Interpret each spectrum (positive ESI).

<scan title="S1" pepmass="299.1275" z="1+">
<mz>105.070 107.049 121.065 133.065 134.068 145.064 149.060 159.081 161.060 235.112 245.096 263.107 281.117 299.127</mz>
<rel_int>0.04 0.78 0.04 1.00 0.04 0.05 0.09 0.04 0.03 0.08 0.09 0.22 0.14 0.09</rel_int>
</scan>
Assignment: Level 2: Enterolactone | C18H18O4 | [M+H]+ | O=C1OCC(Cc2cccc(O)c2)C1Cc1cccc(O)c1. Compound class: Lignans, neolignans and related compounds > Furanoid lignans. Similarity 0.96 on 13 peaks. Elutes at 256 s.
Fragment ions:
- m/z 105.070 C8H9+
- m/z 107.049 C7H7O+ from *Cc1cccc(O)c1
- m/z 121.065 C8H9O+
- m/z 133.065 C9H9O+
- m/z 145.064 C10H9O+
- m/z 149.060 C9H9O2+
- m/z 159.081 C11H11O+
- m/z 161.060 C10H9O2+
- m/z 235.112 C17H15O+ (CH2O2 + H2O lost)
- m/z 245.096 C18H13O+ (3 H2O lost)
- m/z 263.107 C18H15O2+ (2 H2O lost)
- m/z 281.117 C18H17O3+ (H2O lost)
- m/z 299.127 C18H19O4+ (precursor)

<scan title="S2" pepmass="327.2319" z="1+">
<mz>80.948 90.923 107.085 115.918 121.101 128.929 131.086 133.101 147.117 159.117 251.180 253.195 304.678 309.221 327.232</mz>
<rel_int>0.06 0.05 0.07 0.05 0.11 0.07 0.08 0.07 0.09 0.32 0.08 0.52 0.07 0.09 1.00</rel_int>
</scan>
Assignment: The ion is C22H31O2+. Class: Steroids and steroid derivatives. (p = 1.00). Elutes at 250 s.
Fragment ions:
- m/z 107.085 C8H11+
- m/z 121.101 C9H13+
- m/z 131.086 C10H11+
- m/z 133.101 C10H13+
- m/z 147.117 C11H15+
- m/z 159.117 C12H15+
- m/z 251.180 C19H23+ (C3H8O2 lost)
- m/z 253.195 C19H25+ (C3H6O2 lost)
- m/z 309.221 C22H29O+ (H2O lost)
- m/z 327.232 C22H31O2+ (precursor)

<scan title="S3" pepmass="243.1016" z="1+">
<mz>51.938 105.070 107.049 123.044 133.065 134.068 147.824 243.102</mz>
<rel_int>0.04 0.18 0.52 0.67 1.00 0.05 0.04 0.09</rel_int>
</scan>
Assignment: The ion is C15H15O3+. Class: Isoflavonoids. (p = 1.00). Elutes at 252 s.
Fragment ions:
- m/z 105.070 C8H9+
- m/z 107.049 C7H7O+
- m/z 123.044 C7H7O2+
- m/z 133.065 C9H9O+
- m/z 243.102 C15H15O3+ (precursor)

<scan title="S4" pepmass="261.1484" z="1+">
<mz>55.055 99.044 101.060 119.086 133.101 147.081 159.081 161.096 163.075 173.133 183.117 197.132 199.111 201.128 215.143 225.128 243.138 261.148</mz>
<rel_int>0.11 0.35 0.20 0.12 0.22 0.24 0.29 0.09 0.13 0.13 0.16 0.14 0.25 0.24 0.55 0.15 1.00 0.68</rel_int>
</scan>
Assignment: Likely formula C16H20O3 ([M+H]+, ion C16H21O3+). (p = 0.81). Elutes at 257 s.
Candidates, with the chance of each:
- 0.07 CC(O)C=CC1C=CC(=O)C1=CCCCCCC(=O)O as [M+H-H2O]+
- 0.05 CC=CCC1C=CC(=O)C1=CCC1CCCC(=O)O1 as [M+H]+
- 0.88 other
Fragment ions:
- m/z 55.055 C4H7+
- m/z 99.044 C5H7O2+
- m/z 101.060 C5H9O2+
- m/z 119.086 C9H11+
- m/z 133.101 C10H13+
- m/z 147.081 C10H11O+
- m/z 159.081 C11H11O+
- m/z 161.096 C11H13O+
- m/z 163.075 C10H11O2+ (C6H10O lost)
- m/z 173.133 C13H17+ (C3H4O3 lost)
- m/z 183.117 C14H15+ (C2H6O3 lost)
- m/z 197.132 C15H17+ (CH2O2 + H2O lost)
- m/z 199.111 C14H15O+ (C2H6O2 lost)
- m/z 201.128 C14H17O+ (C2H4O2 lost)
- m/z 215.143 C15H19O+ (CH2O2 lost)
- m/z 225.128 C16H17O+ (2 H2O lost)
- m/z 243.138 C16H19O2+ (H2O lost)
- m/z 261.148 C16H21O3+ (precursor)

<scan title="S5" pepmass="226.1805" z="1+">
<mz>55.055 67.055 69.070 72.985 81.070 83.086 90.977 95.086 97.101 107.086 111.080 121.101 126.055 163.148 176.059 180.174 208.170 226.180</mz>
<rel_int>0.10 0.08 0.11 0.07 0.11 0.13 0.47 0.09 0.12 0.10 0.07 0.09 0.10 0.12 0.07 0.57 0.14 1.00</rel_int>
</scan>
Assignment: The ion is C13H24NO2+. (p = 1.00). Elutes at 261 s.
Fragment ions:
- m/z 55.055 C4H7+
- m/z 67.055 C5H7+
- m/z 69.070 C5H9+
- m/z 81.070 C6H9+
- m/z 83.086 C6H11+
- m/z 95.086 C7H11+
- m/z 97.101 C7H13+
- m/z 107.086 C8H11+
- m/z 111.080 C7H11O+
- m/z 121.101 C9H13+
- m/z 126.055 C6H8NO2+
- m/z 163.148 C12H19+ (CH5NO2 lost)
- m/z 180.174 C12H22N+ (CH2O2 lost)
- m/z 208.170 C13H22NO+ (H2O lost)
- m/z 226.180 C13H24NO2+ (precursor)

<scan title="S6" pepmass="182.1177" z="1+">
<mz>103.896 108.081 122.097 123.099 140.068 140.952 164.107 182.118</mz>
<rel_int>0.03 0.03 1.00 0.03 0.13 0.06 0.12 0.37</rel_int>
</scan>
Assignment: Likely formula C10H15NO2 ([M+H]+, ion C10H16NO2+). (p = 0.99). Elutes at 247 s.
Fragment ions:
- m/z 122.097 C8H12N+ (C2H4O2 lost)
- m/z 164.107 C10H14NO+ (H2O lost)
- m/z 182.118 C10H16NO2+ (precursor)

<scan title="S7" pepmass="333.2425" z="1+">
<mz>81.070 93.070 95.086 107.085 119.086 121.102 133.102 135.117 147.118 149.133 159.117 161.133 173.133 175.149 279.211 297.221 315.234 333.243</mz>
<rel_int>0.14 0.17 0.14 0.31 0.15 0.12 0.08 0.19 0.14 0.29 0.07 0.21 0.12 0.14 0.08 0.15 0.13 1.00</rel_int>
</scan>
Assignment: Likely formula C21H32O3 ([M+H]+, ion C21H33O3+). Class: Steroids and steroid derivatives. (p = 0.92). Elutes at 255 s.
Candidates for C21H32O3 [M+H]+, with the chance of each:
- 0.10 CC12CCC3C(CCC4CC(O)CCC43C)C1CC=C2C(=O)CO (in silico)
- 0.07 Alfaxalone, CC(=O)C1CCC2C3CCC4CC(O)CCC4(C)C3C(=O)CC12C
- 0.06 CC(=O)C1=CC(O)C2C3CCC4CC(O)CCC4(C)C3CCC12C
- 0.04 CC(=O)C1CC2C3CCC4CC(O)CCC4(C)C3CCC2(C)C1=O
- 0.03 CC(=O)C12OC1CC1C3CCC4CC(O)CCC4(C)C3CCC12C
- 0.70 other
Fragment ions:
- m/z 81.070 C6H9+
- m/z 93.070 C7H9+
- m/z 95.086 C7H11+
- m/z 107.085 C8H11+
- m/z 119.086 C9H11+
- m/z 121.102 C9H13+
- m/z 133.102 C10H13+
- m/z 135.117 C10H15+
- m/z 147.118 C11H15+
- m/z 149.133 C11H17+
- m/z 159.117 C12H15+
- m/z 161.133 C12H17+
- m/z 173.133 C13H17+
- m/z 175.149 C13H19+
- m/z 279.211 C21H27+ (3 H2O lost)
- m/z 297.221 C21H29O+ (2 H2O lost)
- m/z 333.243 C21H33O3+ (precursor)

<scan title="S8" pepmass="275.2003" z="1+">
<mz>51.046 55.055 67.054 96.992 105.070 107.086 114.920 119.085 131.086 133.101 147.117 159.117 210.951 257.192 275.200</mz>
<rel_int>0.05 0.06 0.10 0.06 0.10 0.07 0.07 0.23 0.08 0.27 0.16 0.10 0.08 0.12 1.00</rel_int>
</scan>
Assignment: The ion is C18H27O2+. (p = 1.00). Elutes at 258 s.
Fragment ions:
- m/z 55.055 C4H7+
- m/z 67.054 C5H7+
- m/z 105.070 C8H9+
- m/z 107.086 C8H11+
- m/z 119.085 C9H11+
- m/z 131.086 C10H11+
- m/z 133.101 C10H13+
- m/z 147.117 C11H15+
- m/z 159.117 C12H15+
- m/z 275.200 C18H27O2+ (precursor)

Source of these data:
Species: Rattus
Mass spectrometer: Q Exactive
Preparation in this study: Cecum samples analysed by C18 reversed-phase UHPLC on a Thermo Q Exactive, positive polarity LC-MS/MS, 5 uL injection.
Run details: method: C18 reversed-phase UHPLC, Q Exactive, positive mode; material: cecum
Title: SEED - Rat Cecum
Accession: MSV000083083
